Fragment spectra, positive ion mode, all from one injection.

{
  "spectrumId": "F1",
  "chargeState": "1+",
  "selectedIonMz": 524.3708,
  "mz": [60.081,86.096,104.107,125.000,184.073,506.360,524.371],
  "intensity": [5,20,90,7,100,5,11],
  "assignment": ["C3H10N+","C5H12N+","C5H14NO+","C2H6O4P+","C5H15NO4P+","C26H53NO6P+ loss of H2O","precursor"]
}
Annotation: lysophosphatidylcholine; LPC 18:0; C26H54NO7P; [M+H]+. Retention time: 418 s.

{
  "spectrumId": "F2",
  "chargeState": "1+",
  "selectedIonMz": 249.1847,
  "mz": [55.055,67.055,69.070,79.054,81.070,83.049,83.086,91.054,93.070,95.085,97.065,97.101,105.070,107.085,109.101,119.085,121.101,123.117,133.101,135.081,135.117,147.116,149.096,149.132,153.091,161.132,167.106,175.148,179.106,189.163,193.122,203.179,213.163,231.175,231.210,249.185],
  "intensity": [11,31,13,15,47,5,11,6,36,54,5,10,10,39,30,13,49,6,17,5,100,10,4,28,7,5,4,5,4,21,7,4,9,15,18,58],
  "assignment": ["C4H7+","C5H7+","C5H9+","C6H7+","C6H9+","C5H7O+","C6H11+","C7H7+","C7H9+","C7H11+","C6H9O+","C7H13+","C8H9+","C8H11+","C8H13+","C9H11+","","C9H15+","","","","","C10H13O+","C11H17+","","C12H17+ loss of C4H8O2","","C13H19+ loss of C3H6O2","","","C12H17O2+ loss of C4H8","","C16H21+ loss of 2 H2O","C16H23O+ loss of H2O","","precursor"]
}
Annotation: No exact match. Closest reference: FA 18:3;O ([M+H-H2O]+ 277.2162), shifted by -28.0313 (-C2H4). 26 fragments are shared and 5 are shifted. That gives C16H25O2+. Treat the relationship as a lead only. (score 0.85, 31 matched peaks). Retention time: 408 s.

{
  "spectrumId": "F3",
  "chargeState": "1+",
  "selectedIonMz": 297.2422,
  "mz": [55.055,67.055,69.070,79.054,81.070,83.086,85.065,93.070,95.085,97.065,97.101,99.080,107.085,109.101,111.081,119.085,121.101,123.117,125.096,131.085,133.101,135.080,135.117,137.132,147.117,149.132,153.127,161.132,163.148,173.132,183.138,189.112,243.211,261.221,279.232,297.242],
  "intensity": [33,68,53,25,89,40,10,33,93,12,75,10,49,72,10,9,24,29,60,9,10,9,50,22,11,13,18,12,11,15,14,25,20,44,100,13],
  "assignment": ["C4H7+","C5H7+","C5H9+","C6H7+","C6H9+","C6H11+","C5H9O+","C7H9+","C7H11+","C6H9O+","C7H13+","C6H11O+","C8H11+","C8H13+","C7H11O+","C9H11+","","C9H15+","C8H13O+","C10H11+","","C9H11O+","","C10H17+","","C11H17+","C10H17O+","C12H17+","C12H19+","","C11H19O2+","","C18H27+ loss of 3 H2O","C18H29O+ loss of 2 H2O","C18H31O2+ loss of H2O","precursor"]
}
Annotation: Ion formula C18H33O3+; adduct and structure open. Estimated probability 1.00. Retention time: 414 s.

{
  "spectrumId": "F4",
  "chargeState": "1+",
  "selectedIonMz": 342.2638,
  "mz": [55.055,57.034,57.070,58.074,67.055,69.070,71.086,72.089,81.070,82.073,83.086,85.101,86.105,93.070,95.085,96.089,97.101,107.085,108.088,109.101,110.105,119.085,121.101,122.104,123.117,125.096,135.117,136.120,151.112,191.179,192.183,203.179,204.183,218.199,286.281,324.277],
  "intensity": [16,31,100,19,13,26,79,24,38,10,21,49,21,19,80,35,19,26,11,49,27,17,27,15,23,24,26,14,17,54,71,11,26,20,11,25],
  "assignment": ["C4H7+","C3H5O+","C4H9+","","C5H7+","C5H9+","C5H11+","","C6H9+","","C6H11+","C6H13+","","C7H9+","C7H11+","","C7H13+","C8H11+","","C8H13+","","C9H11+","","","C9H15+","C8H13O+","","","C10H15O+","C14H23+","","","","","",""]
}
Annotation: Likely formula C19H32O4 ([M+NH4]+, ion C19H36NO4+). Estimated probability 0.91. Retention time: 417 s.

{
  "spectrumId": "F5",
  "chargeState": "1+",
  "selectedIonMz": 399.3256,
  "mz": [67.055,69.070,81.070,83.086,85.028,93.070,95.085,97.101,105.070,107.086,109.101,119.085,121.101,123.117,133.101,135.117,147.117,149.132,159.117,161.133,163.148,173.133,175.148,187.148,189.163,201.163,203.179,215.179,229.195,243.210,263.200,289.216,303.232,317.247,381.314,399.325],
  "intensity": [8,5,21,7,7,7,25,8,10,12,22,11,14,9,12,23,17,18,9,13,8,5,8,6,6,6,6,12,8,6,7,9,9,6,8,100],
  "assignment": ["C5H7+","","C6H9+","C6H11+","","C7H9+","C7H11+","C7H13+","C8H9+","C8H11+","C8H13+","C9H11+","","C9H15+","","","","C11H17+","C12H15+","C12H17+","C12H19+","C13H17+","C13H19+","C14H19+","C14H21+","C15H21+","C15H23+","C16H23+","C17H25+","C18H27+","C17H27O2+","C19H29O2+","C20H31O2+ loss of C7H12","C21H33O2+ loss of C6H10","C27H41O+ loss of H2O","precursor"]
}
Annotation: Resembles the [M+H-2H2O]+ spectrum of ChenoDeoxyCholic acid (CC(CCC(=O)O)C1CCC2C3C(O)CC4CC(O)CCC4(C)C3CCC12C, m/z 357.2788); the precursor differs by +C3H6. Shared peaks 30, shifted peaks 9. That gives C27H43O2+. Retention time: 412 s.

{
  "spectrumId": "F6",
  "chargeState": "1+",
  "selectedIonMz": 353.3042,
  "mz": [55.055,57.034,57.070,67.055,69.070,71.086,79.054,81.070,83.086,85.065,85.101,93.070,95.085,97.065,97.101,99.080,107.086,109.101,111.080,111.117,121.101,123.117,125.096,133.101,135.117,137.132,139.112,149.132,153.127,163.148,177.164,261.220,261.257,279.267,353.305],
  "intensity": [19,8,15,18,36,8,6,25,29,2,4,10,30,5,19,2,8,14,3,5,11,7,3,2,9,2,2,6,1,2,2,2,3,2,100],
  "assignment": ["C4H7+","C3H5O+","C4H9+","C5H7+","C5H9+","C5H11+","C6H7+","C6H9+","C6H11+","C5H9O+","C6H13+","C7H9+","C7H11+","C6H9O+","C7H13+","C6H11O+","C8H11+","C8H13+","C7H11O+","C8H15+","","C9H15+","C8H13O+","","","C10H17+","C9H15O+","C11H17+","C10H17O+","C12H19+","C13H21+","","C19H33+ loss of C3H8O3","","precursor"]
}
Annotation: Ion formula C22H41O3+; adduct and structure open. Likely class: Glycerolipids. Estimated probability 1.00. Retention time: 418 s.

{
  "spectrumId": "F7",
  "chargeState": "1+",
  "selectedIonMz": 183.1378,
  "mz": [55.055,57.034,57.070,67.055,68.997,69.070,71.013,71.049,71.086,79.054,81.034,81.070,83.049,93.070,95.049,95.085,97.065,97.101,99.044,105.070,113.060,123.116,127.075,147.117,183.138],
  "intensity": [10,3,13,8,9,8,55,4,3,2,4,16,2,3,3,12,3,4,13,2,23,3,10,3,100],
  "assignment": ["C4H7+","C3H5O+","C4H9+","C5H7+","C3HO2+","C5H9+","C3H3O2+","C4H7O+","C5H11+","C6H7+","C5H5O+","C6H9+","C5H7O+","C7H9+ loss of C4H10O2","C6H7O+ loss of C5H12O","C7H11+ loss of C4H8O2","C6H9O+ loss of C5H10O","C7H13+ loss of C4H6O2","C5H7O2+ loss of C6H12","C8H9+ loss of C3H10O2","C6H9O2+ loss of C5H10","C9H15+ loss of C2H4O2","C7H11O2+ loss of C4H8","","precursor"]
}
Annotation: Ion formula C11H19O2+; adduct and structure open. Estimated probability 1.00. Retention time: 415 s.

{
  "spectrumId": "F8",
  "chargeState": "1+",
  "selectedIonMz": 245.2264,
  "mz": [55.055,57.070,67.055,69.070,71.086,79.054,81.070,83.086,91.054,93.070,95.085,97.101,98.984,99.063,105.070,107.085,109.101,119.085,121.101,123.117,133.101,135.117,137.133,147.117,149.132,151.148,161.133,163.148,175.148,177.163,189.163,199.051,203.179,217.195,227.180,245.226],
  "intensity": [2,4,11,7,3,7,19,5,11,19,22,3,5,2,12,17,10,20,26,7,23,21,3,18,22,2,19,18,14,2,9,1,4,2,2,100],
  "assignment": ["C4H7+","C4H9+","C5H7+","C5H9+","C5H11+","C6H7+","C6H9+","C6H11+","C7H7+","C7H9+","C7H11+","C7H13+","","","C8H9+","C8H11+","C8H13+","C9H11+","","C9H15+","","","C10H17+","","C11H17+ loss of C7H12","C11H19+ loss of C7H10","C12H17+ loss of C6H12","C12H19+ loss of C6H10","C13H19+ loss of C5H10","C13H21+ loss of C5H8","C14H21+ loss of C4H8","","C15H23+ loss of C3H6","C16H25+ loss of C2H4","","precursor"]
}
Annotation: Ion formula C18H29+; adduct and structure open. Estimated probability 1.00. Retention time: 417 s.

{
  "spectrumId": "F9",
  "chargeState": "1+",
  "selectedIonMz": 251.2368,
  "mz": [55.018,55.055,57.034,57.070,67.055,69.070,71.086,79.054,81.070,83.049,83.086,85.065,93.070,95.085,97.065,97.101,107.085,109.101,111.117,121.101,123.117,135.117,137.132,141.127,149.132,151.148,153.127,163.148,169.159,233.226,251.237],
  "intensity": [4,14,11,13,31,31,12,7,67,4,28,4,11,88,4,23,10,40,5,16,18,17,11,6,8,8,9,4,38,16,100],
  "assignment": ["","C4H7+","C3H5O+","C4H9+","C5H7+","C5H9+","C5H11+","C6H7+","C6H9+","C5H7O+","C6H11+","C5H9O+","C7H9+","C7H11+","C6H9O+","C7H13+","C8H11+","C8H13+","C8H15+","","C9H15+","","C10H17+","C9H17O+","C11H17+","C11H19+","C10H17O+ loss of C7H14","C12H19+ loss of C5H12O","","C17H29+ loss of H2O","precursor"]
}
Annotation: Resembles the [M+H-H2O]+ spectrum of FA 18:1 (m/z 265.2526); the precursor differs by -CH2. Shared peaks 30, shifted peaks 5. Ion formula C17H31O+. The link is tentative. Retention time: 415 s.

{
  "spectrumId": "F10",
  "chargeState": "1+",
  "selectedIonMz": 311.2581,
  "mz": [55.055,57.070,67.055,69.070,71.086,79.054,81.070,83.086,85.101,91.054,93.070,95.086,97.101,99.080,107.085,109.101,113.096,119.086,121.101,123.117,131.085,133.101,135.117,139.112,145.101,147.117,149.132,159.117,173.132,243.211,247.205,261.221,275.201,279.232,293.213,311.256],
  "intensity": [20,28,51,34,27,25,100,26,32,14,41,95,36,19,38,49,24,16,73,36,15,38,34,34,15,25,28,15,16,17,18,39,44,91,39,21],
  "assignment": ["C4H7+","C4H9+","C5H7+","C5H9+","C5H11+","C6H7+","C6H9+","C6H11+","C6H13+","C7H7+","C7H9+","C7H11+","C7H13+","C6H11O+","C8H11+","C8H13+","C7H13O+","C9H11+","","C9H15+","C10H11+","","","C9H15O+","C11H13+","","C11H17+","C12H15+","","C18H27+ loss of CH8O3","C17H27O+ loss of C2H8O2","C18H29O+ loss of CH6O2","","C18H31O2+ loss of CH4O","","precursor"]
}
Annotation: Ion formula C19H35O3+; adduct and structure open. May be an in-source fragment. Estimated probability 1.00. Retention time: 411 s.

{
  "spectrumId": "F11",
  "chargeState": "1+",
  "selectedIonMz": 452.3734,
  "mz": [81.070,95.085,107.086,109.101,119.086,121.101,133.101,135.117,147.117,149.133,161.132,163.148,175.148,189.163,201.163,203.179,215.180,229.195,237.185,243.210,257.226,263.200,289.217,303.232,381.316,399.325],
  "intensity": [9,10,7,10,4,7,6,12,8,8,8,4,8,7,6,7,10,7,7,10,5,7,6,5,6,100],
  "assignment": ["C6H9+","C7H11+","C8H11+","C8H13+","C9H11+","","","","","C11H17+","C12H17+","C12H19+","C13H19+","C14H21+","","C15H23+","C16H23+","C17H25+","C15H25O2+","C18H27+","","C17H27O2+","","","C27H41O+ loss of H9NO3","C27H43O2+ loss of 2 H2O + NH3"]
}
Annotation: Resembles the [M+NH4]+ spectrum of ChenoDeoxyCholic acid (CC(CCC(=O)O)C1CCC2C3C(O)CC4CC(O)CCC4(C)C3CCC12C, m/z 410.3265); the precursor differs by +C3H6. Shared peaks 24, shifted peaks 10. Ion C27H50NO4+, neutral C27H46O4. The scaffold is a hypothesis. Retention time: 410 s.

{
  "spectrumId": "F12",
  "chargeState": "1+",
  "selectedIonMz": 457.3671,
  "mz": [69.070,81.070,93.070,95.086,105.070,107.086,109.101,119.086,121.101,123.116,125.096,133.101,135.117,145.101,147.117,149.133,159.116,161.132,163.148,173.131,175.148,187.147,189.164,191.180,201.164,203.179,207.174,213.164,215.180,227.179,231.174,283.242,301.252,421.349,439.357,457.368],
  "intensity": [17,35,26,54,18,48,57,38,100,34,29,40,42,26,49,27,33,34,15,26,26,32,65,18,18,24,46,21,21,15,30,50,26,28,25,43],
  "assignment": ["C5H9+","C6H9+","C7H9+","C7H11+","C8H9+","C8H11+","C8H13+","C9H11+","","C9H15+","C8H13O+","","","C11H13+","","C11H17+","C12H15+","C12H17+","C12H19+","","C13H19+","C14H19+","C14H21+","C14H23+","C15H21+","C15H23+","C14H23O+","C16H21+","C16H23+","C17H23+","C16H23O+","C21H31+","C21H33O+","","C30H47O2+ loss of H2O","precursor"]
}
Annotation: Ion formula C30H49O3+; adduct and structure open. Estimated probability 0.99. Retention time: 414 s.

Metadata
Source given for the study: environmental samples
Mass spectrometer: Q Exactive
Study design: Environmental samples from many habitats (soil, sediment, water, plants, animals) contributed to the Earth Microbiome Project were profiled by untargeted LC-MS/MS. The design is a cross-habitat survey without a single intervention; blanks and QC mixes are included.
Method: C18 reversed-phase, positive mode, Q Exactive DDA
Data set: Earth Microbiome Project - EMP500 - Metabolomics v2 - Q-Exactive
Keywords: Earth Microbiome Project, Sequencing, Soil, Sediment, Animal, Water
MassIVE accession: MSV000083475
